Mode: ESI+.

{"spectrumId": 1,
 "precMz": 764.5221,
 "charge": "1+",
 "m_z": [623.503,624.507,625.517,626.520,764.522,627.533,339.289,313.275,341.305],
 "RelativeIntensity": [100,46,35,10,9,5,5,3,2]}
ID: Fragments are those of a phosphatidylethanolamine. Mass fits PE 38:6, C43H74NO8P, as [M+H]+. Sum composition; the individual chains are not resolved. Retention 374 s. Collision energy 15.
Peaks: 764.522: C43H75NO8P+ precursor | 627.533: C41H71O4+ (C2H4NO4P lost) | 623.503: C41H67O4+ (C2H8NO4P lost) | 339.289: C21H39O3+

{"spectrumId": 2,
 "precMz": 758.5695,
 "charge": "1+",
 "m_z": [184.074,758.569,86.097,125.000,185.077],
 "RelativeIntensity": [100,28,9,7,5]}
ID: [M+H]+ of PC 34:2, C42H80NO8P. Retention 378 s. Collision energy 15.
Peaks: 758.569: C42H81NO8P+ precursor | 184.074: C5H15NO4P+ | 125.000: C2H6O4P+ | 86.097: C5H12N+

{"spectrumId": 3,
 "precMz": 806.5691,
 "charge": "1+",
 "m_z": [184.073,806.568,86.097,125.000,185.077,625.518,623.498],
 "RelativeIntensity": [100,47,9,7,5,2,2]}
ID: [M+H]+ of PC 38:6, C46H80NO8P (rule-based lipid annotation). Only the total of carbons and double bonds is known. Retention 380 s. Collision energy 15.
Peaks: 806.568: C46H81NO8P+ precursor | 184.073: C5H15NO4P+ | 125.000: C2H6O4P+ | 86.097: C5H12N+

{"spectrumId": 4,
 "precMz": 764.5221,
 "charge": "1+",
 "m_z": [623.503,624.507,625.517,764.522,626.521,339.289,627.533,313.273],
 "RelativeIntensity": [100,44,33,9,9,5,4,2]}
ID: phosphatidylethanolamine; PE 38:6; C43H74NO8P; [M+H]+. Retention 383 s. Collision energy 15.
Peaks: 764.522: C43H75NO8P+ precursor | 623.503: C41H67O4+ (C2H8NO4P lost) | 339.289: C21H39O3+

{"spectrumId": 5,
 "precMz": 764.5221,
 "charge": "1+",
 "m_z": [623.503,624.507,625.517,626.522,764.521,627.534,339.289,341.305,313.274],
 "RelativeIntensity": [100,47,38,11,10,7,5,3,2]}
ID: Level 3: PE 38:6 | C43H74NO8P | [M+H]+. Only the total of carbons and double bonds is known. Retention 392 s. Collision energy 15.
Peaks: 764.521: C43H75NO8P+ precursor | 627.534: C41H71O4+ (C2H4NO4P lost) | 623.503: C41H67O4+ (C2H8NO4P lost) | 339.289: C21H39O3+

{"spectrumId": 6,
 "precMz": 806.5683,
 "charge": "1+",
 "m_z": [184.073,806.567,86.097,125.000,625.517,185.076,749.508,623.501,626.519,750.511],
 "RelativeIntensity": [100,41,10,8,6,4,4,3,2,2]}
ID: Lipid: PC 38:6 (C46H80NO8P, [M+H]+). Sum composition; the individual chains are not resolved. Retention 395 s. Collision energy 15.
Peaks: 806.567: C46H81NO8P+ precursor | 749.508: C43H74O8P+ (C3H7N lost) | 184.073: C5H15NO4P+ | 125.000: C2H6O4P+ | 86.097: C5H12N+

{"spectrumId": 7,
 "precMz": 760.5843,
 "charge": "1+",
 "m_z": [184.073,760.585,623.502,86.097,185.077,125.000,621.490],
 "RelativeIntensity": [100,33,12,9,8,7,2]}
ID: Fragments are those of a phosphatidylcholine. Mass fits PC 34:1, C42H82NO8P, as [M+H]+. Sum composition; the individual chains are not resolved. Retention 418 s. Collision energy 15.
Peaks: 760.585: C42H83NO8P+ precursor | 184.073: C5H15NO4P+ | 125.000: C2H6O4P+ | 86.097: C5H12N+

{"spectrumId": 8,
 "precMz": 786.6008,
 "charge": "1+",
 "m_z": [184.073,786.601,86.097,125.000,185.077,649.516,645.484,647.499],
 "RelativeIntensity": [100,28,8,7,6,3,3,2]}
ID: phosphatidylcholine; PC 36:2; C44H84NO8P; [M+H]+. Retention 435 s. Collision energy 15.
Peaks: 786.601: C44H85NO8P+ precursor | 184.073: C5H15NO4P+ | 125.000: C2H6O4P+ | 86.097: C5H12N+

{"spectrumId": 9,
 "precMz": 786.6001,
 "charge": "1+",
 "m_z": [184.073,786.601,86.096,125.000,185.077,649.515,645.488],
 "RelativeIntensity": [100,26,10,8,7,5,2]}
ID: Level 3: PC 36:2 | C44H84NO8P | [M+H]+. Only the total of carbons and double bonds is known. Retention 443 s. Collision energy 15.
Peaks: 786.601: C44H85NO8P+ precursor | 184.073: C5H15NO4P+ | 125.000: C2H6O4P+ | 86.096: C5H12N+

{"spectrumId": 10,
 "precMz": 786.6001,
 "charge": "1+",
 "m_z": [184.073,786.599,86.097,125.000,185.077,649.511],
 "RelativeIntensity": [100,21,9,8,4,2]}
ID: Fragments are those of a phosphatidylcholine. Mass fits PC 36:2, C44H84NO8P, as [M+H]+. Retention 452 s. Collision energy 15.
Peaks: 786.599: C44H85NO8P+ precursor | 184.073: C5H15NO4P+ | 125.000: C2H6O4P+ | 86.097: C5H12N+

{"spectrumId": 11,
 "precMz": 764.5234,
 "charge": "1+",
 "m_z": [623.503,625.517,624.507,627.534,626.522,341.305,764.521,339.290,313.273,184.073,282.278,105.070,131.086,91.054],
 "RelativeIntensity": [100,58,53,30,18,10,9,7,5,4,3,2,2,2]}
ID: [M+H]+ of PE 38:6, C43H74NO8P (rule-based lipid annotation). Retention 461 s. Collision energy 15.
Peaks: 764.521: C43H75NO8P+ precursor | 627.534: C41H71O4+ (C2H4NO4P lost) | 625.517: C41H69O4+ (C2H6NO4P lost) | 624.507: C37H71NO4P+ (C6H4O4 lost) | 623.503: C41H67O4+ (C2H8NO4P lost) | 341.305: C21H41O3+ | 339.290: C21H39O3+ | 313.273: C19H37O3+

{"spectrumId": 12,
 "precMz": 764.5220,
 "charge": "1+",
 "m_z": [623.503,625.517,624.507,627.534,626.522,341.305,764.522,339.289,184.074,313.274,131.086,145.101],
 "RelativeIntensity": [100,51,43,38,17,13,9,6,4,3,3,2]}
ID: Level 3: PE 38:6 | C43H74NO8P | [M+H]+. Sum composition; the individual chains are not resolved. Retention 469 s. Collision energy 15.
Peaks: 764.522: C43H75NO8P+ precursor | 627.534: C41H71O4+ (C2H4NO4P lost) | 623.503: C41H67O4+ (C2H8NO4P lost) | 341.305: C21H41O3+ | 339.289: C21H39O3+

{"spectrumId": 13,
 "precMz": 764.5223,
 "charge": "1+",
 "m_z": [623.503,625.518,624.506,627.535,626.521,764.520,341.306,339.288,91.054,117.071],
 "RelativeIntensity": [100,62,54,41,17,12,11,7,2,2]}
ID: Level 3: PE 38:6 | C43H74NO8P | [M+H]+. Sum composition; the individual chains are not resolved. Retention 477 s. Collision energy 15.
Peaks: 764.520: C43H75NO8P+ precursor | 627.535: C41H71O4+ (C2H4NO4P lost) | 625.518: C41H69O4+ (C2H6NO4P lost) | 624.506: C37H71NO4P+ (C6H4O4 lost) | 623.503: C41H67O4+ (C2H8NO4P lost) | 341.306: C21H41O3+ | 339.288: C21H39O3+

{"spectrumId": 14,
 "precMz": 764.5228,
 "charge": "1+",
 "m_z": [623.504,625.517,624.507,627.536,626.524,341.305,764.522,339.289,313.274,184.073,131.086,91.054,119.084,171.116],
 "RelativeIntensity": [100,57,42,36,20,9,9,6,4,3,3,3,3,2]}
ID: Lipid: PE 38:6 (C43H74NO8P, [M+H]+). Retention 485 s. Collision energy 15.
Peaks: 764.522: C43H75NO8P+ precursor | 627.536: C41H71O4+ (C2H4NO4P lost) | 623.504: C41H67O4+ (C2H8NO4P lost) | 341.305: C21H41O3+ | 339.289: C21H39O3+ | 313.274: C19H37O3+

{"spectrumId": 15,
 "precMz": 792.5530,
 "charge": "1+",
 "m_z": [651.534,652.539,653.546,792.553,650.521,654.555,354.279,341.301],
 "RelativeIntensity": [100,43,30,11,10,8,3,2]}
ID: Fragments are those of a phosphatidylethanolamine. Mass fits PE 40:6, C45H78NO8P, as [M+H]+. Sum composition; the individual chains are not resolved. Retention 503 s. Collision energy 15.
Peaks: 792.553: C45H79NO8P+ precursor | 651.534: C43H71O4+ (C2H8NO4P lost)

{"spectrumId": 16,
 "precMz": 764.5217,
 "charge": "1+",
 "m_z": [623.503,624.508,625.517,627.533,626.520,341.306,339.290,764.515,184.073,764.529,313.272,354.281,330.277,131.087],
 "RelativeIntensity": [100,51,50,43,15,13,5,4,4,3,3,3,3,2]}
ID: [M+H]+ of PE 38:6, C43H74NO8P (rule-based lipid annotation). Retention 511 s. Collision energy 15.
Peaks: 764.529: C43H75NO8P+ precursor | 764.515: C43H75NO8P+ precursor | 627.533: C41H71O4+ (C2H4NO4P lost) | 624.508: C37H71NO4P+ (C6H4O4 lost) | 623.503: C41H67O4+ (C2H8NO4P lost) | 341.306: C21H41O3+ | 339.290: C21H39O3+

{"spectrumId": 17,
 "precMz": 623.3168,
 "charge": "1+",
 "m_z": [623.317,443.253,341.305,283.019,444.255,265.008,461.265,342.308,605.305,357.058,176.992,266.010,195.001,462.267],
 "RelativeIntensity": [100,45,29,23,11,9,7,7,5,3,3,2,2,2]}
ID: [M+Na]+ of LPI 18:0, C27H53O12P. Retention 541 s. Collision energy 15.
Peaks: 623.317: C27H53NaO12P+ precursor | 605.305: C27H51NaO11P+ (H2O lost) | 461.265: C21H43NaO7P+ (C6H10O5 lost) | 443.253: C21H41NaO6P+ (C6H12O6 lost) | 341.305: C21H41O3+ | 265.008: C6H11NaO8P+ | 176.992: C3H7NaO5P+

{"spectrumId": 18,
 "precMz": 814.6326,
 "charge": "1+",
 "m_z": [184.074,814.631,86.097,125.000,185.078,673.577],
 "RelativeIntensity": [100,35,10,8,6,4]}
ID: PC 38:2, C46H88NO8P, [M+H]+; phosphatidylcholine by its class-specific fragments. Only the total of carbons and double bonds is known. Retention 550 s. Collision energy 15.
Peaks: 814.631: C46H89NO8P+ precursor | 184.074: C5H15NO4P+ | 125.000: C2H6O4P+ | 86.097: C5H12N+

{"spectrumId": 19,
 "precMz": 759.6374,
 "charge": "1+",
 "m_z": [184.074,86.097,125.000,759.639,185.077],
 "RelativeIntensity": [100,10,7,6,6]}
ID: [M+H]+ of SM 38:1;O2, C43H87N2O6P. Retention 552 s. Collision energy 15.
Peaks: 759.639: C43H88N2O6P+ precursor | 184.074: C5H15NO4P+ | 125.000: C2H6O4P+ | 86.097: C5H12N+

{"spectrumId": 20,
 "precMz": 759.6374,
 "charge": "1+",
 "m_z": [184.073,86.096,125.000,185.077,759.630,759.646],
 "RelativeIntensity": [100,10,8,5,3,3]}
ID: [M+H]+ of SM 38:1;O2, C43H87N2O6P. Retention 561 s. Collision energy 15.
Peaks: 759.646: C43H88N2O6P+ precursor | 759.630: C43H88N2O6P+ precursor | 184.073: C5H15NO4P+ | 125.000: C2H6O4P+ | 86.096: C5H12N+

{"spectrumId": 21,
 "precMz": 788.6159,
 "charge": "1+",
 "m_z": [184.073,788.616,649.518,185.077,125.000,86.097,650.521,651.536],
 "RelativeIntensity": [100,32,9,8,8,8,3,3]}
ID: phosphatidylcholine; PC 36:1; C44H86NO8P; [M+H]+. Only the total of carbons and double bonds is known. Retention 562 s. Collision energy 15.
Peaks: 788.616: C44H87NO8P+ precursor | 649.518: C36H74O7P+ (C8H13NO lost) | 184.073: C5H15NO4P+ | 125.000: C2H6O4P+ | 86.097: C5H12N+

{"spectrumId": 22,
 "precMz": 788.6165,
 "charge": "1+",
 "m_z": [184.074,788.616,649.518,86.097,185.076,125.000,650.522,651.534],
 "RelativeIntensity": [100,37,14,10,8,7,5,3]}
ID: phosphatidylcholine; PC 36:1; C44H86NO8P; [M+H]+. Only the total of carbons and double bonds is known. Retention 571 s. Collision energy 15.
Peaks: 788.616: C44H87NO8P+ precursor | 649.518: C36H74O7P+ (C8H13NO lost) | 184.074: C5H15NO4P+ | 125.000: C2H6O4P+ | 86.097: C5H12N+

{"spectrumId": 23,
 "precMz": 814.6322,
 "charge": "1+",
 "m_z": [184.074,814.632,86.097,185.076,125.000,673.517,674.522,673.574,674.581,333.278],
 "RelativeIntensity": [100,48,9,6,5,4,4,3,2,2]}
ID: phosphatidylcholine; PC 38:2; C46H88NO8P; [M+H]+. Only the total of carbons and double bonds is known. Retention 583 s. Collision energy 15.
Peaks: 814.632: C46H89NO8P+ precursor | 184.074: C5H15NO4P+ | 125.000: C2H6O4P+ | 86.097: C5H12N+

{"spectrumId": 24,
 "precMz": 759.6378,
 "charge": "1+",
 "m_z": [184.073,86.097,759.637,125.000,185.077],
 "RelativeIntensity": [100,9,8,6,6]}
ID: Lipid: SM 38:1;O2 (C43H87N2O6P, [M+H]+). Only the total of carbons and double bonds is known. Retention 586 s. Collision energy 15.
Peaks: 759.637: C43H88N2O6P+ precursor | 184.073: C5H15NO4P+ | 125.000: C2H6O4P+ | 86.097: C5H12N+

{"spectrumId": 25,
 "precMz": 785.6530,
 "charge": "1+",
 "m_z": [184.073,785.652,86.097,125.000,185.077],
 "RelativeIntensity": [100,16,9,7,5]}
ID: sphingomyelin; SM 40:2;O2; C45H89N2O6P; [M+H]+. Only the total of carbons and double bonds is known. Retention 591 s. Collision energy 15.
Peaks: 785.652: C45H90N2O6P+ precursor | 184.073: C5H15NO4P+ | 125.000: C2H6O4P+ | 86.097: C5H12N+

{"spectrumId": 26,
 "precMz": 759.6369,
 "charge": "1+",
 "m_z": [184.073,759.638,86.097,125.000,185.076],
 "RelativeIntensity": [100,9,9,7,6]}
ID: [M+H]+ of SM 38:1;O2, C43H87N2O6P. Retention 595 s. Collision energy 15.
Peaks: 759.638: C43H88N2O6P+ precursor | 184.073: C5H15NO4P+ | 125.000: C2H6O4P+ | 86.097: C5H12N+

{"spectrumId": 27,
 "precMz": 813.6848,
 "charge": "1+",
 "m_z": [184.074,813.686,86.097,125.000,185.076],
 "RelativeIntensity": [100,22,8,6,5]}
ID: [M+H]+ of SM 42:2;O2, C47H93N2O6P. Retention 612 s. Collision energy 15.
Peaks: 813.686: C47H94N2O6P+ precursor | 184.074: C5H15NO4P+ | 125.000: C2H6O4P+ | 86.097: C5H12N+

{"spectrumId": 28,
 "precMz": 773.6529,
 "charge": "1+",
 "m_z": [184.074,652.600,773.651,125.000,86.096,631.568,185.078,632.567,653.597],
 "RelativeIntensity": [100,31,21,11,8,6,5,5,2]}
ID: SM 39:1;O2, C44H89N2O6P, [M+H]+; sphingomyelin by its class-specific fragments. Only the total of carbons and double bonds is known. Retention 618 s. Collision energy 15.
Peaks: 773.651: C44H90N2O6P+ precursor | 184.074: C5H15NO4P+ | 125.000: C2H6O4P+ | 86.096: C5H12N+

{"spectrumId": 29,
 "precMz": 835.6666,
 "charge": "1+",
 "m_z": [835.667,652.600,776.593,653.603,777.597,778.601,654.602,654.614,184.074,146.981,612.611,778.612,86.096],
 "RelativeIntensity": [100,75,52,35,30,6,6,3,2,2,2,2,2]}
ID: [M+Na]+ of SM 42:2;O2, C47H93N2O6P. Retention 630 s. Collision energy 15.
Peaks: 835.667: C47H93N2NaO6P+ precursor | 776.593: C44H84NNaO6P+ (C3H9N lost)

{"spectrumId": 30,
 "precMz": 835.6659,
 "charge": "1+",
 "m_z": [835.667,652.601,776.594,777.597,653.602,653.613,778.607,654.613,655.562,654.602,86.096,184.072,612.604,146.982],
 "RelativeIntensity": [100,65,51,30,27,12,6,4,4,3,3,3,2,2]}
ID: [M+Na]+ of SM 42:2;O2, C47H93N2O6P. Retention 638 s. Collision energy 15.
Peaks: 835.667: C47H93N2NaO6P+ precursor | 778.607: C44H86NNaO6P+ (C3H7N lost) | 776.594: C44H84NNaO6P+ (C3H9N lost) | 86.096: C5H12N+

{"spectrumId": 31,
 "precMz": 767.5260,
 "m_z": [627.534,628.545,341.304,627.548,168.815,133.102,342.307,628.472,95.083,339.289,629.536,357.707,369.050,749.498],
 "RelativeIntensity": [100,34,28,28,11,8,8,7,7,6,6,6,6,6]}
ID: Not annotated. Retention 733 s. Collision energy 15.

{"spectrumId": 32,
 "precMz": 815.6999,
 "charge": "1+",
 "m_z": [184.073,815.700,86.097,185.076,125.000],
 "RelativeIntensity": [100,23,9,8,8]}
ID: sphingomyelin; SM 42:1;O2; C47H95N2O6P; [M+H]+. Retention 772 s. Collision energy 15.
Peaks: 815.700: C47H96N2O6P+ precursor | 184.073: C5H15NO4P+ | 86.097: C5H12N+

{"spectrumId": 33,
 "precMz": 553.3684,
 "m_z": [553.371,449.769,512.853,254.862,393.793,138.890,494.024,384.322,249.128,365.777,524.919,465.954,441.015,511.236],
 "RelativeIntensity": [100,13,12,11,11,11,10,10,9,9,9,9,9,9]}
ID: No confident match or formula. Retention 782 s. Collision energy 15.

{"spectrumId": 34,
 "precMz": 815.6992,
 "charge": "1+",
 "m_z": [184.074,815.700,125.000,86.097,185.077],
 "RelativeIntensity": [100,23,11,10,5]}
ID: SM 42:1;O2, C47H95N2O6P, [M+H]+; sphingomyelin by its class-specific fragments. Sum composition; the individual chains are not resolved. Retention 788 s. Collision energy 15.
Peaks: 815.700: C47H96N2O6P+ precursor | 184.074: C5H15NO4P+ | 125.000: C2H6O4P+ | 86.097: C5H12N+

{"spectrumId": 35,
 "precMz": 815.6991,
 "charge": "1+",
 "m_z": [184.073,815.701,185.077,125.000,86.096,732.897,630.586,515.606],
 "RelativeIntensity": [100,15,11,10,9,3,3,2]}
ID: [M+H]+ of SM 42:1;O2, C47H95N2O6P (rule-based lipid annotation). Sum composition; the individual chains are not resolved. Retention 820 s. Collision energy 15.
Peaks: 815.701: C47H96N2O6P+ precursor | 184.073: C5H15NO4P+ | 125.000: C2H6O4P+ | 86.096: C5H12N+

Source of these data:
Instrument: Waters SYNAPT G2-S
